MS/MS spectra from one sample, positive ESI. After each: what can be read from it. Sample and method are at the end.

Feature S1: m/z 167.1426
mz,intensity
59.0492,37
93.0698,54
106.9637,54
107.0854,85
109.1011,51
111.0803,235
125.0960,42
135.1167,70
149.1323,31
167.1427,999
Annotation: Ion formula C11H19O+; adduct and structure open. Estimated probability 1.00. RT 18.4 min.
Assigned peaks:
m/z 59.0492 C3H7O+
m/z 93.0698 C7H9+ loss of C4H10O
m/z 107.0854 C8H11+ loss of C3H8O
m/z 109.1011 C8H13+ loss of C3H6O
m/z 111.0803 C7H11O+ loss of C4H8
m/z 125.0960 C8H13O+ loss of C3H6
m/z 135.1167 C10H15+ loss of CH4O
m/z 149.1323 C11H17+ loss of H2O
m/z 167.1427 precursor

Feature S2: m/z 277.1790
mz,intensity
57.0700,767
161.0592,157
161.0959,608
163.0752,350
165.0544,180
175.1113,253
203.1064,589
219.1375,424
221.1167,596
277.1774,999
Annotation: Unknown. RT 18.4 min.

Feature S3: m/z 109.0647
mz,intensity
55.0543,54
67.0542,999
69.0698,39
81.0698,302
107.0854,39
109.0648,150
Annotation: C7H9O+; most likely C7H8O as [M+H]+. No structure assigned. Estimated probability 0.98. RT 18.5 min.
Assigned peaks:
m/z 55.0543 C4H7+ loss of C3H2O
m/z 67.0542 C5H7+ loss of C2H2O
m/z 81.0698 C6H9+ loss of CO
m/z 109.0648 precursor

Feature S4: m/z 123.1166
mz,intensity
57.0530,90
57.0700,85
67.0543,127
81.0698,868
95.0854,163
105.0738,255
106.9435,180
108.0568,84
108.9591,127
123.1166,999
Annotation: Ion formula C9H15+; adduct and structure open. Estimated probability 0.99. RT 18.5 min.
Assigned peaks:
m/z 57.0700 C4H9+ loss of C5H6
m/z 67.0543 C5H7+ loss of C4H8
m/z 81.0698 C6H9+ loss of C3H6
m/z 95.0854 C7H11+ loss of C2H4
m/z 123.1166 precursor

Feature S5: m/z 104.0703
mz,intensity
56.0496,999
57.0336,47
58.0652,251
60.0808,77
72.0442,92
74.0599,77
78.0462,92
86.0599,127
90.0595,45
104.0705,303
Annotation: Ion formula C4H10NO2+; adduct and structure open. Estimated probability 1.00. RT 18.5 min.
Assigned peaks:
m/z 56.0496 C3H6N+ loss of CH4O2
m/z 57.0336 C3H5O+ loss of CH5NO
m/z 58.0652 C3H8N+ loss of CH2O2
m/z 60.0808 C3H10N+ loss of CO2
m/z 72.0442 C3H6NO+ loss of CH4O
m/z 74.0599 C3H8NO+ loss of CH2O
m/z 86.0599 C4H8NO+ loss of H2O
m/z 104.0705 precursor

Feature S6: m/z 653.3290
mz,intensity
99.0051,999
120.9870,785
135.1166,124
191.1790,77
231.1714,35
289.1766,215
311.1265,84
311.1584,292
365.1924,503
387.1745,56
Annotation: No annotation. RT 18.5 min.

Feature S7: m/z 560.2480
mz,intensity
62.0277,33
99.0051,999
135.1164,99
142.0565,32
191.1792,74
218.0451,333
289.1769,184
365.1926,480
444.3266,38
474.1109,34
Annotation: No confident match or formula. RT 18.5 min.

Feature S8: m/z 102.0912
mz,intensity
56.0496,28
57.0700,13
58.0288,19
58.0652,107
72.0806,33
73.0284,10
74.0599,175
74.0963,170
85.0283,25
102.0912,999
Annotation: Ion formula C5H12NO+; adduct and structure open. Estimated probability 1.00. RT 18.5 min.
Assigned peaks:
m/z 56.0496 C3H6N+ loss of C2H6O
m/z 57.0700 C4H9+ loss of CH3NO
m/z 58.0288 C2H4NO+ loss of C3H8
m/z 58.0652 C3H8N+ loss of C2H4O
m/z 72.0806 C4H10N+ loss of CH2O
m/z 74.0599 C3H8NO+ loss of C2H4
m/z 74.0963 C4H12N+ loss of CO
m/z 102.0912 precursor

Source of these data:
Acquired on: Q Exactive HF
Preparation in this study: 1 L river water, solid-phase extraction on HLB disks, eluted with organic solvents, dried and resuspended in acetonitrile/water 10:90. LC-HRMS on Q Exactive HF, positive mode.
Method: LC-HRMS Q Exactive HF, positive mode
Material: river surface water
Setting: river, Luxembourg monitoring
Extract: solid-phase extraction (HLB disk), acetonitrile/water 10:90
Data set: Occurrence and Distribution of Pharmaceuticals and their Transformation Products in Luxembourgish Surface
